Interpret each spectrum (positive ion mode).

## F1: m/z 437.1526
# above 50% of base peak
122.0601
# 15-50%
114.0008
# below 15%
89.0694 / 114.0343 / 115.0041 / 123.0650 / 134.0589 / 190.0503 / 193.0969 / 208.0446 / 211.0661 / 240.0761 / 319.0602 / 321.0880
C19H25N4O6S+; most likely C19H24N4O6S as [M+H]+. No structure assigned. (p = 0.96). RT = 81 s.
Possible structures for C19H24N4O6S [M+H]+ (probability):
- CC(N)C(=O)NC(C(=O)NC1C(=O)N2C1SC(C)(C)C2C(=O)O)c1ccc(O)cc1 (in silico), p=21%
- something else, p=79%

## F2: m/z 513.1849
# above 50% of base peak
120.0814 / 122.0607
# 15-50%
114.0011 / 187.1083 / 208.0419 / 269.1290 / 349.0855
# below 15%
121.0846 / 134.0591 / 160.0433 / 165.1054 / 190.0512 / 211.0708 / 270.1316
Main product ions: 187.1083 C8H15N2O3+, 122.0607 C7H8NO+, 120.0814 C8H10N+, 114.0011 C4H4NOS+. C25H29N4O6S+; most likely C25H28N4O6S as [M+H]+. No structure assigned. (p = 0.94). RT = 198 s.
Possible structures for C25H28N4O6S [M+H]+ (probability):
- CC1(C)SC2C(NC(=O)C(NC(=O)C(N)Cc3ccccc3)c3ccc(O)cc3)C(=O)N2C1C(=O)O (in silico), p=19%
- something else, p=81%

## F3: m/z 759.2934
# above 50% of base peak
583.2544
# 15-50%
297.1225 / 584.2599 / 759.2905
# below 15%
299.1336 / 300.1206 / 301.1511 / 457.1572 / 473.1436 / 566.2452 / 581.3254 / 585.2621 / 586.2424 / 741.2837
C39H43N4O12+; most likely C39H42N4O12 as [M+H]+. No structure assigned. (p = 0.92). RT = 284 s

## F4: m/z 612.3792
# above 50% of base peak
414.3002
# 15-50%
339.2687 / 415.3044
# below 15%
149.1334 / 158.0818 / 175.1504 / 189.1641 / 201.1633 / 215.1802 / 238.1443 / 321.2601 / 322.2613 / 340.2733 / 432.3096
C32H54NO10+; most likely C32H53NO10 as [M+H]+. No structure assigned. (p = 0.95). RT = 290 s.
Possible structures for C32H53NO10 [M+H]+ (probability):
- CC(CCC(=O)NCC(=O)O)C1CCC2C3C(O)CC4CC(OC5OC(CO)C(O)C(O)C5O)CCC4(C)C3CCC12C (in silico), p=11%
- CC(CCC(=O)NCC(=O)O)C1CCC2C3CCC4CC(OC5OC(CO)C(O)C(O)C5O)CCC4(C)C3CC(O)C12C, p=6%
- something else, p=83%

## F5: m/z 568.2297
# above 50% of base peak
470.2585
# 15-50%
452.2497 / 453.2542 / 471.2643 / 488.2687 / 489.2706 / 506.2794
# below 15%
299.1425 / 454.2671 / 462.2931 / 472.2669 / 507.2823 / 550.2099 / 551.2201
Unknown. RT = 283 s

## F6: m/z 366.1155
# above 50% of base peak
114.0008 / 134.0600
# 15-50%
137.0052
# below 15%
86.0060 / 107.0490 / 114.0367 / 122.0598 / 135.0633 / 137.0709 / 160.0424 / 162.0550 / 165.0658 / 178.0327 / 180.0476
Peaks explained: 134.0600 C8H8NO+, 114.0008 C4H4NOS+. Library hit: Amoxicillin; C16H19N3O5S; [M+H]+; CC1(C)SC2C(NC(=O)C(N)c3ccc(O)cc3)C(=O)N2C1C(=O)O. Regioisomers cannot be ruled out by MS2. RT = 37 s

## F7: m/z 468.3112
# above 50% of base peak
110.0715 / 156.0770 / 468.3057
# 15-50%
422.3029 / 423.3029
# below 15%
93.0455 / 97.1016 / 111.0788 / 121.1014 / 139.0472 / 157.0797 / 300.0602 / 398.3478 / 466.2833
Main product ions: 422.3029 C23H40N3O4+, 156.0770 C6H10N3O2+, 121.1014 C9H13+, 110.0715 C5H8N3+, 97.1016 C7H13+, 93.0455 C5H5N2+. C24H42N3O6+; most likely C24H41N3O6 as [M+H]+. No structure assigned. (p = 0.91). RT = 244 s

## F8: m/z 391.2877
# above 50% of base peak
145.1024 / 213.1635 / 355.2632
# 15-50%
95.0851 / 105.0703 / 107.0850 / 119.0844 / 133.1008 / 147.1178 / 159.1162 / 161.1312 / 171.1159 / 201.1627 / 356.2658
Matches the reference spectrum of cholic acid. Formula C24H40O5, ion [M+H-H2O]+, structure CC(CCC(=O)O)C1CCC2C3C(O)CC4CC(O)CCC4(C)C3CC(O)C12C. Stereochemistry is not determined. RT = 314 s

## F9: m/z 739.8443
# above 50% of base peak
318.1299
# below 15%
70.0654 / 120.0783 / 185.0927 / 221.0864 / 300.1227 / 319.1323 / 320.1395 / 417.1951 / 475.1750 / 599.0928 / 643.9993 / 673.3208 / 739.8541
No annotation. RT = 224 s

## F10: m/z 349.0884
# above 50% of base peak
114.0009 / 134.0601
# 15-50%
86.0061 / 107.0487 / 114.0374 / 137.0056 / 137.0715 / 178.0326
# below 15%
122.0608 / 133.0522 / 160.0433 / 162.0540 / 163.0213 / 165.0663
C16H17N2O5S+; most likely C16H16N2O5S as [M+H]+. No structure assigned. (p = 0.96). RT = 34 s

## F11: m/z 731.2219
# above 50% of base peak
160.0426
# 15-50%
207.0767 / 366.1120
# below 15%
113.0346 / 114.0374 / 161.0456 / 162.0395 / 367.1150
Composition C32H39N6O10S2+; not identified further. (p = 0.99). RT = 164 s.
Possible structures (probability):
- Amoxicillin, CC1(C)SC2C(NC(=O)C(N)c3ccc(O)cc3)C(=O)N2C1C(=O)O as [2M+H]+, p=30%
- amoxicillin diketopiperazine, CC1(C)SC(C2NC(=O)C(c3ccc(O)cc3)NC2=O)NC1C(=O)O as [2M+H]+, p=9%
- CC1(C)SC(C(NC(=O)C(N)c2ccc(O)cc2)C(=O)NC(C(=O)NC2C(=O)N3C2SC(C)(C)C3C(=O)O)c2ccc(O)cc2)NC1C(=O)O as [M+H]+, p=4%
- something else, p=57%

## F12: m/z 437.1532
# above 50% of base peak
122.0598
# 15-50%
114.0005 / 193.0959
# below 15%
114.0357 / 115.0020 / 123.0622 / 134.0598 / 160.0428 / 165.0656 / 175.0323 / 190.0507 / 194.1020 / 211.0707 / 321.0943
Main product ions: 160.0428 C6H10NO2S+, 122.0598 C7H8NO+, 114.0005 C4H4NOS+. C19H25N4O6S+; most likely C19H24N4O6S as [M+H]+. No structure assigned. (p = 0.97). RT = 84 s.
Possible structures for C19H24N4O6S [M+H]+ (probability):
- CC(N)C(=O)NC(C(=O)NC1C(=O)N2C1SC(C)(C)C2C(=O)O)c1ccc(O)cc1 (in silico), p=21%
- something else, p=79%

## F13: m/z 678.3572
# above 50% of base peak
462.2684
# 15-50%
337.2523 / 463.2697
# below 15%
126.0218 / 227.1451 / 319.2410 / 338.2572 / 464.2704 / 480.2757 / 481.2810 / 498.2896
Main product ions: 480.2757 C29H38NO5+, 462.2684 C22H40NO9+, 337.2523 C24H33O+, 126.0218 C2H8NO3S+. C32H56NO12S+; most likely C32H55NO12S as [M+H]+. No structure assigned. (p = 0.95). RT = 252 s.
Possible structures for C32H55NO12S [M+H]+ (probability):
- CC(CCC(=O)NCCS(=O)(=O)O)C1CCC2C3C(O)CC4CC(OC5OC(CO)C(O)C(O)C5O)CCC4(C)C3CC(O)C12C, p=43%
- something else, p=57%

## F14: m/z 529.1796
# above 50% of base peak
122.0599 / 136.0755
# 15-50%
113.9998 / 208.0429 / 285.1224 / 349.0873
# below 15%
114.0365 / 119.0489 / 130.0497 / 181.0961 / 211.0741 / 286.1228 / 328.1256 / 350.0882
C25H29N4O7S+; most likely C25H28N4O7S as [M+H]+. No structure assigned. (p = 0.93). RT = 171 s

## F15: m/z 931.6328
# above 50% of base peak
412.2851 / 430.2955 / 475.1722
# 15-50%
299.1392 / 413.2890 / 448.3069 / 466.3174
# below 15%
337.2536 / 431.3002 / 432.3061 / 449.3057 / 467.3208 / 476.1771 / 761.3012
Composition C52H87N2O12+; not identified further. (p = 1.00). RT = 289 s.
Possible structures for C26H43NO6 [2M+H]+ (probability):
- glycocholic acid, CC(CCC(=O)NCC(=O)O)C1CCC2C3C(O)CC4CC(O)CCC4(C)C3CC(O)C12C, p=30%
- something else, p=70%

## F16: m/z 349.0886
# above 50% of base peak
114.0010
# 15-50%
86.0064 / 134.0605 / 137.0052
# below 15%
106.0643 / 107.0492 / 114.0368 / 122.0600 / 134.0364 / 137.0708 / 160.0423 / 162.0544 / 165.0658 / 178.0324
Fragments: 134.0605 C8H8NO+, 114.0010 C4H4NOS+. C16H17N2O5S+; most likely C16H16N2O5S as [M+H]+. No structure assigned. (p = 0.97). RT = 37 s

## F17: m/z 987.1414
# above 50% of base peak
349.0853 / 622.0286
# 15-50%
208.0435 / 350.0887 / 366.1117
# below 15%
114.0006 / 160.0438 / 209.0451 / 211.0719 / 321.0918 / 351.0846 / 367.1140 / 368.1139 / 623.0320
No annotation. RT = 36 s

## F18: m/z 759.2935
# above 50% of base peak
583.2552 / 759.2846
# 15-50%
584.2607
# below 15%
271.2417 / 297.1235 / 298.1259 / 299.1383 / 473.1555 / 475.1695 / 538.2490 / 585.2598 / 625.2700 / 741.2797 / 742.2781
Fragment formulas: 741.2797 C39H41N4O11+, 297.1235 C17H17N2O3+. C39H43N4O12+; most likely C39H42N4O12 as [M+H]+. No structure assigned. (p = 0.92). RT = 293 s

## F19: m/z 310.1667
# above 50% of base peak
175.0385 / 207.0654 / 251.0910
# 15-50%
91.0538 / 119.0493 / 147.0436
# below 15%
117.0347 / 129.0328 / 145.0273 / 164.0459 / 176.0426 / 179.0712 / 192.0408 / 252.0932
The precursor loses C3H9N (trimethylamine) to 251.0910. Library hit: Sinapine; C16H24NO5; [M]+; COc1cc(C=CC(=O)OCC[N+](C)(C)C)cc(OC)c1O. Isomers are not excluded. RT = 163 s

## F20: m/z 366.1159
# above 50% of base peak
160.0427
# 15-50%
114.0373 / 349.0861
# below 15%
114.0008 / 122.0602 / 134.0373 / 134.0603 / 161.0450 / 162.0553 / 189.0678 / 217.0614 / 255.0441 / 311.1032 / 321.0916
Amoxicillin, CC1(C)SC2C(NC(=O)C(N)c3ccc(O)cc3)C(=O)N2C1C(=O)O or a close isomer (C16H19N3O5S, [M+H]+). (p = 0.90). RT = 199 s.
Possible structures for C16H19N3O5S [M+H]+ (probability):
- Amoxicillin, CC1(C)SC2C(NC(=O)C(N)c3ccc(O)cc3)C(=O)N2C1C(=O)O, p=39%
- amoxicillin diketopiperazine, CC1(C)SC(C2NC(=O)C(c3ccc(O)cc3)NC2=O)NC1C(=O)O, p=6%
- CC1(C)SC2(N)C(C(=O)C(N)c3ccc(O)cc3)C(=O)N2C1C(=O)O, p=6%
- something else, p=49%

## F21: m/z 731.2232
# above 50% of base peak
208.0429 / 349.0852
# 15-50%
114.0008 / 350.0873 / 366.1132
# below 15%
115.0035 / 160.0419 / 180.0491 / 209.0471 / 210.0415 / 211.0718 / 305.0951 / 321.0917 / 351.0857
Fragment formulas: 211.0718 C9H11N2O4+, 208.0429 C10H10NO2S+, 160.0419 C6H10NO2S+, 114.0008 C4H4NOS+. Composition C32H39N6O10S2+; not identified further. (p = 1.00). RT = 36 s.
Possible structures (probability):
- Amoxicillin, CC1(C)SC2C(NC(=O)C(N)c3ccc(O)cc3)C(=O)N2C1C(=O)O as [2M+H]+, p=30%
- CC1(C)SC(C(NC(=O)C(N)c2ccc(O)cc2)C(=O)NC(C(=O)NC2C(=O)N3C2SC(C)(C)C3C(=O)O)c2ccc(O)cc2)NC1C(=O)O as [M+H]+, p=5%
- something else, p=65%

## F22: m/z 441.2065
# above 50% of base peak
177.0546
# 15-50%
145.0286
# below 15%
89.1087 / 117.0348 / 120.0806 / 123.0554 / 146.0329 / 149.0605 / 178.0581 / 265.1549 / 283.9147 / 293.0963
Fragment formulas: 265.1549 C14H21N2O3+, 177.0546 C10H9O3+, 149.0605 C9H9O2+, 145.0286 C9H5O2+. Diferuloyl putrescine, COc1cc(C=CC(=O)NCCCCNC(=O)C=Cc2ccc(O)c(OC)c2)ccc1O; C24H28N2O6, [M+H]+. No standard was run. Likely class: Cinnamic acids and derivatives. (p = 0.92). RT = 245 s.
Possible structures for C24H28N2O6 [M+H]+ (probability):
- Diferuloyl putrescine, COc1cc(C=CC(=O)NCCCCNC(=O)C=Cc2ccc(O)c(OC)c2)ccc1O, p=92%
- something else, p=8%

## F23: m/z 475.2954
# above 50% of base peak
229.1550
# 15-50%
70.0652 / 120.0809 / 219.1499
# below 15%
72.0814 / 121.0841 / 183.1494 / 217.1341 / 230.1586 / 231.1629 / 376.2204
Fragment formulas: 229.1550 C11H21N2O3+, 219.1499 C13H19N2O+, 120.0809 C8H10N+, 70.0652 C4H8N+. Composition C25H39N4O5+; not identified further. (p = 1.00). RT = 221 s

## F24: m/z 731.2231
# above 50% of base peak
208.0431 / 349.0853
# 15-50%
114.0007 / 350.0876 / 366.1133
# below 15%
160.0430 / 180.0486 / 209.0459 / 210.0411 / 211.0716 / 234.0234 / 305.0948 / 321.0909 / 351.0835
Composition C32H39N6O10S2+; not identified further. (p = 1.00). RT = 38 s.
Possible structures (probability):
- Amoxicillin, CC1(C)SC2C(NC(=O)C(N)c3ccc(O)cc3)C(=O)N2C1C(=O)O as [2M+H]+, p=30%
- CC1(C)SC(C(NC(=O)C(N)c2ccc(O)cc2)C(=O)NC(C(=O)NC2C(=O)N3C2SC(C)(C)C3C(=O)O)c2ccc(O)cc2)NC1C(=O)O as [M+H]+, p=5%
- something else, p=65%

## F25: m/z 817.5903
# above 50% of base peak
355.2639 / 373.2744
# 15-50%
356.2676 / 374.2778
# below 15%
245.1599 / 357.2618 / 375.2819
Fragments: 373.2744 C24H37O3+, 355.2639 C24H35O2+. Composition C48H81O10+; not identified further. Likely class: Steroids and steroid derivatives. (p = 1.00). RT = 315 s.
Possible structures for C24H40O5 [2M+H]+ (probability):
- cholic acid, CC(CCC(=O)O)C1CCC2C3C(O)CC4CC(O)CCC4(C)C3CC(O)C12C, p=30%
- something else, p=70%

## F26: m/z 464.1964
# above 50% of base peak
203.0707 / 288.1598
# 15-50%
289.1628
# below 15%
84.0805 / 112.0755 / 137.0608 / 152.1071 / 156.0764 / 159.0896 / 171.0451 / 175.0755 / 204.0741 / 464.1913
C23H30NO9+; most likely C23H29NO9 as [M+H]+. No structure assigned. (p = 0.97). RT = 235 s.
Possible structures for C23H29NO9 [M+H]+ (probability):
- COc1cc(C=CC=CC(=O)N2CCCCC2)ccc1OC1OC(C(=O)O)C(O)C(O)C1O (in silico), p=21%
- COc1ccc(C=CC=CC(=O)N2CCCCC2)cc1OC1OC(C(=O)O)C(O)C(O)C1O (in silico), p=3%
- something else, p=76%

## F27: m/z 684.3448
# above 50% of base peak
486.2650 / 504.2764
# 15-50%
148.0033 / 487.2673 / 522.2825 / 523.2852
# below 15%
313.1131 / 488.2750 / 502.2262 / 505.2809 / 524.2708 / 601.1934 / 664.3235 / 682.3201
C32H55NNaO11S+; most likely C32H55NO11S as [M+Na]+. No structure assigned. (p = 0.95). RT = 271 s.
Possible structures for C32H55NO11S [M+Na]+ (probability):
- CC(CCC(=O)NCCS(=O)(=O)O)C1CCC2C3CCC4CC(OC5OC(CO)C(O)C(O)C5O)CCC4(C)C3CC(O)C12C (in silico), p=13%
- CC(CCC(=O)NCCS(=O)(=O)O)C1CCC2C3C(O)CC4CC(OC5OC(CO)C(O)C(O)C5O)CCC4(C)C3CCC12C (in silico), p=4%
- something else, p=83%

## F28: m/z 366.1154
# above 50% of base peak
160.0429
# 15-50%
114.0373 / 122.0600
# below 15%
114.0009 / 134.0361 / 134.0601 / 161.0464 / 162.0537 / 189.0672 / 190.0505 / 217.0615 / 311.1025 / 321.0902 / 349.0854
Main product ions: 160.0429 C6H10NO2S+, 114.0373 C5H8NS+. Amoxicillin, CC1(C)SC2C(NC(=O)C(N)c3ccc(O)cc3)C(=O)N2C1C(=O)O or a close isomer (C16H19N3O5S, [M+H]+). (p = 0.90). RT = 200 s.
Possible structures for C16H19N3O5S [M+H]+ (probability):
- Amoxicillin, CC1(C)SC2C(NC(=O)C(N)c3ccc(O)cc3)C(=O)N2C1C(=O)O, p=39%
- amoxicillin diketopiperazine, CC1(C)SC(C2NC(=O)C(c3ccc(O)cc3)NC2=O)NC1C(=O)O, p=6%
- CC1(C)SC2(N)C(C(=O)C(N)c3ccc(O)cc3)C(=O)N2C1C(=O)O, p=6%
- something else, p=49%

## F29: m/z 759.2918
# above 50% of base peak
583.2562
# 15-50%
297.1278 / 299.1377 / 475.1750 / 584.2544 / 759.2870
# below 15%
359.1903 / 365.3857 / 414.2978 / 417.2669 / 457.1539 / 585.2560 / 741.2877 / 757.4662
C39H43N4O12+; most likely C39H42N4O12 as [M+H]+. No structure assigned. (p = 0.93). RT = 285 s

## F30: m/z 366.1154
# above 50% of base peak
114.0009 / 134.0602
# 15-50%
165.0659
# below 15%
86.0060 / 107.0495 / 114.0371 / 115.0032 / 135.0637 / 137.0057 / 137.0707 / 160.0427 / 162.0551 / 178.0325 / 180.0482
Fragment formulas: 134.0602 C8H8NO+, 114.0009 C4H4NOS+. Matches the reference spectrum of Amoxicillin. Formula C16H19N3O5S, ion [M+H]+, structure CC1(C)SC2C(NC(=O)C(N)c3ccc(O)cc3)C(=O)N2C1C(=O)O. RT = 35 s

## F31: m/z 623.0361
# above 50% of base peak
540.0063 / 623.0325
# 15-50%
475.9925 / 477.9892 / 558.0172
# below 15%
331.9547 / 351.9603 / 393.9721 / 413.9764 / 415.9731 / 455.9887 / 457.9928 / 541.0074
Not annotated. RT = 70 s

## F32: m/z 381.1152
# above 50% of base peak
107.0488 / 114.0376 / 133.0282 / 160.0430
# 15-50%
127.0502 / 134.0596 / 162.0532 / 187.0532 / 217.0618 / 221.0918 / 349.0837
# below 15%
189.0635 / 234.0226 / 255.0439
Main product ions: 160.0430 C6H10NO2S+, 133.0282 C8H5O2+, 114.0376 C5H8NS+. C17H21N2O6S+; most likely C17H20N2O6S as [M+H]+. No structure assigned. (p = 0.91). RT = 158 s.
Possible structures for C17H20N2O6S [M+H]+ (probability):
- methicillin, COc1cccc(OC)c1C(=O)NC1C(=O)N2C1SC(C)(C)C2C(=O)O, p=6%
- COC(C(=O)NC1C(=O)N2C1SC(C)(C)C2C(=O)O)c1ccc(O)cc1 (in silico), p=4%
- CC1(C)SC2C(NC(=O)C(C(=O)O)c3ccccc3)C(O)N2C1C(=O)O, p=4%
- something else, p=86%

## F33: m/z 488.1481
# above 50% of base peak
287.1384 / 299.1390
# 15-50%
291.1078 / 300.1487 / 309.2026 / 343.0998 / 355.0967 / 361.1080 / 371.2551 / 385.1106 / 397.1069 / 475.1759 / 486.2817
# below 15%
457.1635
No confident match or formula. RT = 280 s

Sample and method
Organism or sample type: Homo sapiens
Acquired on: maXis
Preparation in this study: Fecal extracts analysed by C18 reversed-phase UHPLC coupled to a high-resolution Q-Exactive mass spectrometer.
Run details: clinical group: Crohn's disease; material: feces
Study: IBD Severity Part 2 Human Samples
